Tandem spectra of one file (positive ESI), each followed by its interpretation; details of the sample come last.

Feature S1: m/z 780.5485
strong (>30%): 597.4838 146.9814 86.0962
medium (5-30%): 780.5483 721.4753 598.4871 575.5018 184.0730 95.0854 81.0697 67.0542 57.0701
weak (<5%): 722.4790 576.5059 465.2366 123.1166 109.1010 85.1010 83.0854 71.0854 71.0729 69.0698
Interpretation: Ion C42H80NNaO8P+, likely [M+Na]+ of C42H80NO8P; structure open. Estimated probability 0.97. Retention time: 516 s.
Fragment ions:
  57.0701: C4H9+
  67.0542: C5H7+
  71.0854: C5H11+
  81.0697: C6H9+
  86.0962: C5H12N+
  95.0854: C7H11+
  109.1010: C8H13+
  146.9814: C2H5NaO4P+
  721.4753: C39H71NaO8P+ (loss of C3H9N)
  780.5483: C42H80NNaO8P+ (precursor)

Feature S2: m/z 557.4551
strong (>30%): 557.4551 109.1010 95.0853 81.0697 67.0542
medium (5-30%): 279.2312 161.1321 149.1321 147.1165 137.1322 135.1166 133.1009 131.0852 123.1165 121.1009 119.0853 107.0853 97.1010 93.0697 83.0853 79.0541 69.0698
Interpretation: Composition C36H61O4+; not identified further. Estimated probability 1.00. Retention time: 516 s.
Fragment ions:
  67.0542: C5H7+
  69.0698: C5H9+
  79.0541: C6H7+
  81.0697: C6H9+
  83.0853: C6H11+
  93.0697: C7H9+
  95.0853: C7H11+
  97.1010: C7H13+
  107.0853: C8H11+
  109.1010: C8H13+
  119.0853: C9H11+
  121.1009: C9H13+
  123.1165: C9H15+
  131.0852: C10H11+
  133.1009: C10H13+
  135.1166: C10H15+
  137.1322: C10H17+
  147.1165: C11H15+
  149.1321: C11H17+
  161.1321: C12H17+
  279.2312: C18H31O2+
  557.4551: C36H61O4+ (precursor)

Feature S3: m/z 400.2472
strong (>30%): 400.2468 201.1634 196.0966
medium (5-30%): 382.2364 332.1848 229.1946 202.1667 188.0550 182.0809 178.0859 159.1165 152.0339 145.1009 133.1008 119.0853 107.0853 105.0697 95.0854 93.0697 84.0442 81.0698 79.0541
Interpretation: Level 2: Altersetin | C24H33NO4 | [M+H]+ | CC=CC=CC1C=CC2CC(C)CCC2C1(C)C(O)=C1C(=O)C(C(C)O)N=C1O The spectrum does not separate it from CC=CC=CC1C=CC2CC(C)CCC2C1(C)C(=O)c1c(O)[nH]c(C(C)O)c1O. Retention time: 517 s.
Fragment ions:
  79.0541: C6H7+
  81.0698: C6H9+
  84.0442: C4H6NO+
  93.0697: C7H9+
  95.0854: C7H11+
  105.0697: C8H9+
  107.0853: C8H11+
  119.0853: C9H11+
  133.1008: C10H13+
  145.1009: C11H13+
  152.0339: C7H6NO3+
  159.1165: C12H15+
  178.0859: C10H12NO2+
  182.0809: C9H12NO3+
  196.0966: C10H14NO3+
  201.1634: C15H21+ (loss of C9H13NO4)
  332.1848: C19H26NO4+ (loss of C5H8)
  382.2364: C24H32NO3+ (loss of H2O)
  400.2468: C24H34NO4+ (precursor)

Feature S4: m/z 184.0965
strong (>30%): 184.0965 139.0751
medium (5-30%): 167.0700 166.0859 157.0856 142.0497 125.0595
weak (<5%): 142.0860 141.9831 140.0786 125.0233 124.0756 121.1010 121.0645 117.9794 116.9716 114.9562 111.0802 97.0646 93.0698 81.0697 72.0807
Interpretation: Ion C9H14NO3+, likely [M+H]+ of C9H13NO3; structure open. Estimated probability 0.92. Retention time: 517 s.
Candidates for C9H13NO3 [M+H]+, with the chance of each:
  3-Aipta, CC(=O)C1=C(O)C(C(C)C)NC1=O, p=0.15
  none of these, p=0.85
Fragment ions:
  72.0807: C4H10N+ (loss of C5H4O3)
  81.0697: C6H9+ (loss of C3H5NO3)
  93.0698: C7H9+ (loss of C2H5NO3)
  97.0646: C6H9O+ (loss of C3H5NO2)
  111.0802: C7H11O+ (loss of C2H3NO2)
  121.0645: C8H9O+ (loss of CH5NO2)
  124.0756: C7H10NO+ (loss of C2H4O2)
  125.0233: C6H5O3+ (loss of C3H9N)
  125.0595: C7H9O2+ (loss of C2H5NO)
  139.0751: C8H11O2+ (loss of CH3NO)
  142.0497: C6H8NO3+ (loss of C3H6)
  142.0860: C7H12NO2+ (loss of C2H2O)
  157.0856: C8H13O3+ (loss of HCN)
  166.0859: C9H12NO2+ (loss of H2O)
  167.0700: C9H11O3+ (loss of NH3)
  184.0965: C9H14NO3+ (precursor)

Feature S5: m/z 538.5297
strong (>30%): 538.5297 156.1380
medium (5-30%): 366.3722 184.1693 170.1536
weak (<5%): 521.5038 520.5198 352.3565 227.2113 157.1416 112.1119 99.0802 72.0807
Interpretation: Ion C33H68N3O2+, likely [M+H]+ of C33H67N3O2; structure open. Estimated probability 0.86. Retention time: 518 s.
Fragment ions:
  72.0807: C4H10N+
  156.1380: C9H18NO+
  170.1536: C10H20NO+
  184.1693: C11H22NO+
  366.3722: C24H48NO+ (loss of C9H20N2O)
  538.5297: C33H68N3O2+ (precursor)

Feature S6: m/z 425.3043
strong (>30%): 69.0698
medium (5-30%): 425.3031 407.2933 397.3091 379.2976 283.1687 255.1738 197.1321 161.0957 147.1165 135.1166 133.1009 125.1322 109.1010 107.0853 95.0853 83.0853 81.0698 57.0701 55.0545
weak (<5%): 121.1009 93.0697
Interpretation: Composition C28H41O3+; not identified further. Estimated probability 0.99. Retention time: 518 s.
Fragment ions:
  55.0545: C4H7+
  57.0701: C4H9+
  69.0698: C5H9+
  81.0698: C6H9+
  83.0853: C6H11+
  93.0697: C7H9+
  95.0853: C7H11+
  107.0853: C8H11+
  109.1010: C8H13+
  121.1009: C9H13+
  125.1322: C9H17+
  133.1009: C10H13+
  135.1166: C10H15+
  147.1165: C11H15+
  161.0957: C11H13O+
  197.1321: C15H17+
  255.1738: C18H23O+ (loss of C10H18O2)
  283.1687: C19H23O2+ (loss of C9H18O)
  379.2976: C27H39O+ (loss of CH2O2)
  397.3091: C27H41O2+ (loss of CO)
  407.2933: C28H39O2+ (loss of H2O)
  425.3031: C28H41O3+ (precursor)

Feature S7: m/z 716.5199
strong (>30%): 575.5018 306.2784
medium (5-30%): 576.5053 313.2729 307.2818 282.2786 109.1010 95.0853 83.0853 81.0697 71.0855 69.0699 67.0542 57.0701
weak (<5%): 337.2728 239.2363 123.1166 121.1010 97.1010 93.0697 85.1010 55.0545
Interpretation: [M+H]+ of PE 34:2, C39H74NO8P (rule-based lipid annotation). Retention time: 520 s.
Fragment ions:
  57.0701: C4H9+
  67.0542: C5H7+
  69.0699: C5H9+
  71.0855: C5H11+
  81.0697: C6H9+
  83.0853: C6H11+
  85.1010: C6H13+
  95.0853: C7H11+
  109.1010: C8H13+
  282.2786: C18H36NO+
  306.2784: C20H36NO+
  313.2729: C19H37O3+
  337.2728: C21H37O3+
  575.5018: C37H67O4+ (loss of C2H8NO4P)

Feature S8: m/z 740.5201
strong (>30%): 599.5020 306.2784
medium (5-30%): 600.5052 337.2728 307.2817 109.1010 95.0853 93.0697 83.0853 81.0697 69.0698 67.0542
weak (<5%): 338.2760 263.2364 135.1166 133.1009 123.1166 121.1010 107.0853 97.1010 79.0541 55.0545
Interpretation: Lipid: PE 36:4 (C41H74NO8P, [M+H]+). Retention time: 520 s.
Fragment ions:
  67.0542: C5H7+
  69.0698: C5H9+
  81.0697: C6H9+
  83.0853: C6H11+
  93.0697: C7H9+
  95.0853: C7H11+
  109.1010: C8H13+
  121.1010: C9H13+
  123.1166: C9H15+
  306.2784: C20H36NO+
  337.2728: C21H37O3+
  599.5020: C39H67O4+ (loss of C2H8NO4P)

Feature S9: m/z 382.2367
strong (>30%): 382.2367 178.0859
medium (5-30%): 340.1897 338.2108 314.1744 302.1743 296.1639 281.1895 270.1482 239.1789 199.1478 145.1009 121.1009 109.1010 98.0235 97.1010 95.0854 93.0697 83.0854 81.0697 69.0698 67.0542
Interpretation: Composition C24H32NO3+; not identified further. Estimated probability 0.99. Retention time: 520 s.
Fragment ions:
  67.0542: C5H7+
  69.0698: C5H9+
  81.0697: C6H9+
  83.0854: C6H11+
  93.0697: C7H9+
  95.0854: C7H11+
  97.1010: C7H13+
  98.0235: C4H4NO2+
  109.1010: C8H13+
  121.1009: C9H13+
  145.1009: C11H13+
  178.0859: C10H12NO2+
  199.1478: C15H19+ (loss of C9H13NO3)
  239.1789: C18H23+ (loss of C6H9NO3)
  270.1482: C17H20NO2+ (loss of C7H12O)
  281.1895: C20H25O+ (loss of C4H7NO2)
  296.1639: C19H22NO2+ (loss of C5H10O)
  302.1743: C18H24NO3+ (loss of C6H8)
  314.1744: C19H24NO3+ (loss of C5H8)
  338.2108: C22H28NO2+ (loss of C2H4O)
  340.1897: C21H26NO3+ (loss of C3H6)
  382.2367: C24H32NO3+ (precursor)

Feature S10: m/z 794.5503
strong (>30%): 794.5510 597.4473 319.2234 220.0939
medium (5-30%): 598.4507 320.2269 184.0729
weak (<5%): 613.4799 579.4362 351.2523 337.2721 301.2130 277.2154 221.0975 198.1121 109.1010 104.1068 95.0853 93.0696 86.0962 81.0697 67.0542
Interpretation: No annotation. Retention time: 521 s.

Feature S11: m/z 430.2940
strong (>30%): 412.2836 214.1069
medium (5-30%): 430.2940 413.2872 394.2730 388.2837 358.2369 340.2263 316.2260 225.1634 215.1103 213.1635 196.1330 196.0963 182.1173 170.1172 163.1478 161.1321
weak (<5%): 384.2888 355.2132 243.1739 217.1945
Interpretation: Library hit: CCC(C)c1c(O)c(C(=O)C2C3C(C)CC(C)CC3C=CC2C2(C)OC2C)c(O)n1C; C26H39NO4; [M+H]+. Retention time: 523 s.
Fragment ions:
  161.1321: C12H17+
  163.1478: C12H19+
  170.1172: C9H16NO2+ (piece *c1c(O)c(C(C)CC)n(C)c1O)
  182.1173: C10H16NO2+
  196.0963: C10H14NO3+ (piece *C(=O)c1c(O)c(C(C)CC)n(C)c1O)
  196.1330: C11H18NO2+
  213.1635: C16H21+
  214.1069: C10H16NO4+
  217.1945: C16H25+
  225.1634: C17H21+
  243.1739: C17H23O+ (loss of C9H17NO3)
  316.2260: C20H30NO2+ (loss of C6H10O2)
  340.2263: C22H30NO2+ (loss of C4H10O2)
  358.2369: C22H32NO3+ (piece *C1C=CC2CC(C)CC(C)C2C1C(=O)c1c(O)c(C(C)CC)n(C)c1O)
  384.2888: C25H38NO2+ (loss of CH2O2)
  388.2837: C24H38NO3+ (loss of C2H2O)
  394.2730: C26H36NO2+ (loss of 2 H2O)
  412.2836: C26H38NO3+ (loss of H2O)
  430.2940: C26H40NO4+ (precursor)

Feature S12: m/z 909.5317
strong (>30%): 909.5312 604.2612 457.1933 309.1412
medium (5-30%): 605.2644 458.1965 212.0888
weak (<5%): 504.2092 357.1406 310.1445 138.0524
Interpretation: No confident match or formula. Retention time: 523 s.

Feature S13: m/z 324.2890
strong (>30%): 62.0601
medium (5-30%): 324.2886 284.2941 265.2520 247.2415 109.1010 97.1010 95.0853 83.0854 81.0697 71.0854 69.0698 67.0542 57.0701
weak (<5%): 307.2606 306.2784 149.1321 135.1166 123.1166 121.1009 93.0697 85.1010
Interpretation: NAE 18:2, C20H37NO2, [M+H]+; N-acylethanolamine by its class-specific fragments. Retention time: 524 s.
Fragment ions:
  57.0701: C4H9+
  62.0601: C2H8NO+
  67.0542: C5H7+
  69.0698: C5H9+
  71.0854: C5H11+
  81.0697: C6H9+
  83.0854: C6H11+
  85.1010: C6H13+
  95.0853: C7H11+
  97.1010: C7H13+
  109.1010: C8H13+
  121.1009: C9H13+
  135.1166: C10H15+ (loss of C10H23NO2)
  247.2415: C18H31+ (loss of C2H7NO2)
  265.2520: C18H33O+ (loss of C2H5NO)
  306.2784: C20H36NO+ (loss of H2O)
  324.2886: C20H38NO2+ (precursor)

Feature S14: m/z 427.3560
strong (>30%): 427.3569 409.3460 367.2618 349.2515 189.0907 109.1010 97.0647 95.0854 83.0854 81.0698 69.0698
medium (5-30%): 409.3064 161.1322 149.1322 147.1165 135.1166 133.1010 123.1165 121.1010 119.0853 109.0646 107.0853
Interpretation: Composition C29H47O2+; not identified further. Estimated probability 1.00. Retention time: 524 s.
Fragment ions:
  69.0698: C5H9+
  81.0698: C6H9+
  83.0854: C6H11+
  95.0854: C7H11+
  97.0647: C6H9O+
  107.0853: C8H11+
  109.0646: C7H9O+
  109.1010: C8H13+
  119.0853: C9H11+
  121.1010: C9H13+
  123.1165: C9H15+
  133.1010: C10H13+
  135.1166: C10H15+
  147.1165: C11H15+
  149.1322: C11H17+
  161.1322: C12H17+
  189.0907: C12H13O2+
  409.3460: C29H45O+ (loss of H2O)
  427.3569: C29H47O2+ (precursor)

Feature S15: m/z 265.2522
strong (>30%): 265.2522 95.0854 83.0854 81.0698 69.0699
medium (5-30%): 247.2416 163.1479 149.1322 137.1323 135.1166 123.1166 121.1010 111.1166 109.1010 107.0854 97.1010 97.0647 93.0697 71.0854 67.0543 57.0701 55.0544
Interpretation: Composition C18H33O+; not identified further. Estimated probability 1.00. Retention time: 524 s.
Fragment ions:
  55.0544: C4H7+
  57.0701: C4H9+
  67.0543: C5H7+ (loss of C13H26O)
  69.0699: C5H9+ (loss of C13H24O)
  71.0854: C5H11+ (loss of C13H22O)
  81.0698: C6H9+ (loss of C12H24O)
  83.0854: C6H11+ (loss of C12H22O)
  93.0697: C7H9+ (loss of C11H24O)
  95.0854: C7H11+ (loss of C11H22O)
  97.0647: C6H9O+ (loss of C12H24)
  97.1010: C7H13+ (loss of C11H20O)
  107.0854: C8H11+ (loss of C10H22O)
  109.1010: C8H13+ (loss of C10H20O)
  111.1166: C8H15+ (loss of C10H18O)
  121.1010: C9H13+ (loss of C9H20O)
  123.1166: C9H15+ (loss of C9H18O)
  135.1166: C10H15+ (loss of C8H18O)
  137.1323: C10H17+ (loss of C8H16O)
  149.1322: C11H17+ (loss of C7H16O)
  163.1479: C12H19+ (loss of C6H14O)
  247.2416: C18H31+ (loss of H2O)
  265.2522: C18H33O+ (precursor)

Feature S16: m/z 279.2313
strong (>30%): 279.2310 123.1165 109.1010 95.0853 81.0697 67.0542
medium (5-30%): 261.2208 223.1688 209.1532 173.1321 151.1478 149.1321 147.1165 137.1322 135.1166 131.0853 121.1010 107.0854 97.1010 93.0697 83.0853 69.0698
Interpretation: Composition C18H31O2+; not identified further. Estimated probability 1.00. Retention time: 524 s.
Fragment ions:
  67.0542: C5H7+
  69.0698: C5H9+
  81.0697: C6H9+ (loss of C12H22O2)
  83.0853: C6H11+ (loss of C12H20O2)
  93.0697: C7H9+ (loss of C11H22O2)
  95.0853: C7H11+ (loss of C11H20O2)
  97.1010: C7H13+ (loss of C11H18O2)
  107.0854: C8H11+ (loss of C10H20O2)
  109.1010: C8H13+ (loss of C10H18O2)
  121.1010: C9H13+ (loss of C9H18O2)
  123.1165: C9H15+ (loss of C9H16O2)
  131.0853: C10H11+ (loss of C8H20O2)
  135.1166: C10H15+ (loss of C8H16O2)
  137.1322: C10H17+ (loss of C8H14O2)
  147.1165: C11H15+ (loss of C7H16O2)
  149.1321: C11H17+ (loss of C7H14O2)
  151.1478: C11H19+ (loss of C7H12O2)
  209.1532: C13H21O2+ (loss of C5H10)
  223.1688: C14H23O2+ (loss of C4H8)
  261.2208: C18H29O+ (loss of H2O)
  279.2310: C18H31O2+ (precursor)

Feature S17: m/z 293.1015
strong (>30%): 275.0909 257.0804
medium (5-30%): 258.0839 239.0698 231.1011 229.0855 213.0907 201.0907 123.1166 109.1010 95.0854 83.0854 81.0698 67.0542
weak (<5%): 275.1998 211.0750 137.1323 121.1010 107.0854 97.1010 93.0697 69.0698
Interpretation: [M+H]+ of C15H16O6. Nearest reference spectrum Altenuene, O=C1OC2(C)CC(O)C(O)C=C2c2cc(OC)cc(O)c21; the fit is partial, so an isomer is as likely. Retention time: 525 s.
Fragment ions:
  201.0907: C13H13O2+ (loss of C2H4O4)
  211.0750: C14H11O2+ (loss of CH6O4)
  213.0907: C14H13O2+ (loss of CH4O4)
  229.0855: C14H13O3+ (loss of CH2O2 + H2O)
  231.1011: C14H15O3+ (loss of CH2O3)
  239.0698: C15H11O3+ (loss of 3 H2O)
  257.0804: C15H13O4+ (loss of 2 H2O)
  275.0909: C15H15O5+ (loss of H2O)

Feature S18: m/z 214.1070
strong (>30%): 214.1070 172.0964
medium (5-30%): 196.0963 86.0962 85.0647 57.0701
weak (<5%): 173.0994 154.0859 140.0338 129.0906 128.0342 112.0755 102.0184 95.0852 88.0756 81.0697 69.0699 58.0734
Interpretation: Composition C10H16NO4+; not identified further. Estimated probability 1.00. Retention time: 526 s.
Fragment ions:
  57.0701: C4H9+ (loss of C6H7NO4)
  85.0647: C5H9O+ (loss of C5H7NO3)
  86.0962: C5H12N+ (loss of C5H4O4)
  140.0338: C6H6NO3+ (loss of C4H10O)
  172.0964: C8H14NO3+ (loss of C2H2O)
  196.0963: C10H14NO3+ (loss of H2O)
  214.1070: C10H16NO4+ (precursor)

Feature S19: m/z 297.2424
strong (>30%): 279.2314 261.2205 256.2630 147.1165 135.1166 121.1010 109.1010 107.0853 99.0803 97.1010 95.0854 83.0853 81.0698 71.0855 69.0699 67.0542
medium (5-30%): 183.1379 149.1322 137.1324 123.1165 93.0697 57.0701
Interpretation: Composition C18H33O3+; not identified further. Estimated probability 1.00. Retention time: 526 s.
Fragment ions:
  57.0701: C4H9+
  67.0542: C5H7+
  69.0699: C5H9+
  71.0855: C5H11+
  81.0698: C6H9+
  83.0853: C6H11+
  93.0697: C7H9+
  95.0854: C7H11+
  97.1010: C7H13+
  99.0803: C6H11O+ (loss of C12H22O2)
  107.0853: C8H11+ (loss of C10H22O3)
  109.1010: C8H13+ (loss of C10H20O3)
  121.1010: C9H13+ (loss of C9H20O3)
  123.1165: C9H15+ (loss of C9H18O3)
  135.1166: C10H15+ (loss of C8H18O3)
  137.1324: C10H17+ (loss of C8H16O3)
  147.1165: C11H15+ (loss of C7H18O3)
  149.1322: C11H17+ (loss of C7H16O3)
  183.1379: C11H19O2+ (loss of C7H14O)
  261.2205: C18H29O+ (loss of 2 H2O)
  279.2314: C18H31O2+ (loss of H2O)

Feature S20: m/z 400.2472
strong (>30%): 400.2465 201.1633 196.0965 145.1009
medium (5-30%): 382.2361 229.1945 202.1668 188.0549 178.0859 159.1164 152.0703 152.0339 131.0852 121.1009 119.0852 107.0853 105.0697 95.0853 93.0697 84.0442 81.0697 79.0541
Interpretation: [M+H]+ of C24H33NO4. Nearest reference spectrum Altersetin, CC=CC=CC1C=CC2CC(C)CCC2C1(C)C(O)=C1C(=O)C(C(C)O)N=C1O; the fit is partial, so an isomer is as likely. The spectrum does not separate it from CC=CC=CC1C=CC2CC(C)CCC2C1(C)C(=O)c1c(O)[nH]c(C(C)O)c1O. Retention time: 527 s.
Fragment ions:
  79.0541: C6H7+
  81.0697: C6H9+
  84.0442: C4H6NO+
  93.0697: C7H9+
  95.0853: C7H11+
  105.0697: C8H9+
  107.0853: C8H11+
  119.0852: C9H11+
  121.1009: C9H13+
  131.0852: C10H11+
  145.1009: C11H13+
  152.0339: C7H6NO3+
  152.0703: C8H10NO2+
  159.1164: C12H15+
  178.0859: C10H12NO2+
  196.0965: C10H14NO3+
  201.1633: C15H21+ (loss of C9H13NO4)
  382.2361: C24H32NO3+ (loss of H2O)
  400.2465: C24H34NO4+ (precursor)

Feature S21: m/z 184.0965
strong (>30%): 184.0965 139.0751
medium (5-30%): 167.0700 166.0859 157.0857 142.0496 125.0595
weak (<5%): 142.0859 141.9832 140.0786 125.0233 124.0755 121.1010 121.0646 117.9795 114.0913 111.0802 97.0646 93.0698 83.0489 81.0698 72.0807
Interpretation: Ion C9H14NO3+, likely [M+H]+ of C9H13NO3; structure open. Estimated probability 0.92. Retention time: 528 s.
Candidates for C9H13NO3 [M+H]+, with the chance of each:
  3-Aipta, CC(=O)C1=C(O)C(C(C)C)NC1=O, p=0.15
  none of these, p=0.85
Fragment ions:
  72.0807: C4H10N+ (loss of C5H4O3)
  81.0698: C6H9+ (loss of C3H5NO3)
  83.0489: C5H7O+ (loss of C4H7NO2)
  93.0698: C7H9+ (loss of C2H5NO3)
  97.0646: C6H9O+ (loss of C3H5NO2)
  111.0802: C7H11O+ (loss of C2H3NO2)
  121.0646: C8H9O+ (loss of CH5NO2)
  124.0755: C7H10NO+ (loss of C2H4O2)
  125.0233: C6H5O3+ (loss of C3H9N)
  125.0595: C7H9O2+ (loss of C2H5NO)
  139.0751: C8H11O2+ (loss of CH3NO)
  142.0496: C6H8NO3+ (loss of C3H6)
  142.0859: C7H12NO2+ (loss of C2H2O)
  157.0857: C8H13O3+ (loss of HCN)
  166.0859: C9H12NO2+ (loss of H2O)
  167.0700: C9H11O3+ (loss of NH3)
  184.0965: C9H14NO3+ (precursor)

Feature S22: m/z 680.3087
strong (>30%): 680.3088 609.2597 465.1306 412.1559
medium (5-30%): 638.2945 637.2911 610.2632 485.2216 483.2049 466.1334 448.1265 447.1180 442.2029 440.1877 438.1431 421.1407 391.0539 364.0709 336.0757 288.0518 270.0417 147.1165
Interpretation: Unassigned. Retention time: 529 s.

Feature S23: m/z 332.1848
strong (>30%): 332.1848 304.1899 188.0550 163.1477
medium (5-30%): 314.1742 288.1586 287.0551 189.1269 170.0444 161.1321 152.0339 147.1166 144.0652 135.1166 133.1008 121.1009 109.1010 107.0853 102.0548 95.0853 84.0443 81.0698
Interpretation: Composition C19H26NO4+; not identified further. Estimated probability 1.00. Retention time: 530 s.
Fragment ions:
  81.0698: C6H9+
  84.0443: C4H6NO+
  95.0853: C7H11+
  102.0548: C4H8NO2+
  107.0853: C8H11+
  109.1010: C8H13+
  121.1009: C9H13+
  133.1008: C10H13+ (loss of C9H13NO4)
  135.1166: C10H15+ (loss of C9H11NO4)
  144.0652: C6H10NO3+ (loss of C13H16O)
  147.1166: C11H15+ (loss of C8H11NO4)
  152.0339: C7H6NO3+ (loss of C12H20O)
  161.1321: C12H17+ (loss of C7H9NO4)
  163.1477: C12H19+ (loss of C7H7NO4)
  170.0444: C7H8NO4+ (loss of C12H18)
  189.1269: C13H17O+ (loss of C6H9NO3)
  288.1586: C17H22NO3+ (loss of C2H4O)
  304.1899: C18H26NO3+ (loss of CO)
  314.1742: C19H24NO3+ (loss of H2O)
  332.1848: C19H26NO4+ (precursor)

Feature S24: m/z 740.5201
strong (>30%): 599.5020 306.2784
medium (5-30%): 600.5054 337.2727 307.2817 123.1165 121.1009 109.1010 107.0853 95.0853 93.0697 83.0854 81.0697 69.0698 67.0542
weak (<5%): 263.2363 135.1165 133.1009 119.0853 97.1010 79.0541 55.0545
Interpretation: [M+H]+ of PE 36:4, C41H74NO8P (rule-based lipid annotation). Only the total of carbons and double bonds is known. Retention time: 531 s.
Fragment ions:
  55.0545: C4H7+
  67.0542: C5H7+
  69.0698: C5H9+
  79.0541: C6H7+
  81.0697: C6H9+
  83.0854: C6H11+
  93.0697: C7H9+
  95.0853: C7H11+
  107.0853: C8H11+
  109.1010: C8H13+
  121.1009: C9H13+
  123.1165: C9H15+
  133.1009: C10H13+
  135.1165: C10H15+
  263.2363: C18H31O+
  306.2784: C20H36NO+
  337.2727: C21H37O3+
  599.5020: C39H67O4+ (loss of C2H8NO4P)

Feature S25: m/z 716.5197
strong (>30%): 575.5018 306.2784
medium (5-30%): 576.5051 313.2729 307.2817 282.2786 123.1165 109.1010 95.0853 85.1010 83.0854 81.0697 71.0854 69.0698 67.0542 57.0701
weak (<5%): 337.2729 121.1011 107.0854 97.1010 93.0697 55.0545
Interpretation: Level 3: PE 34:2 | C39H74NO8P | [M+H]+. Retention time: 531 s.
Fragment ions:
  57.0701: C4H9+
  67.0542: C5H7+
  69.0698: C5H9+
  71.0854: C5H11+
  81.0697: C6H9+
  83.0854: C6H11+
  85.1010: C6H13+
  93.0697: C7H9+
  95.0853: C7H11+
  97.1010: C7H13+
  109.1010: C8H13+
  123.1165: C9H15+
  282.2786: C18H36NO+
  306.2784: C20H36NO+
  313.2729: C19H37O3+
  575.5018: C37H67O4+ (loss of C2H8NO4P)

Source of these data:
Sample origin: Alternaria
Mass spectrometer: Q Exactive
Method: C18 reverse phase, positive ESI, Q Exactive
Material: fungal culture extract
Time: 3 weeks
Extract: ethyl acetate
Title: Chemical and Genetic Fungal Diversity
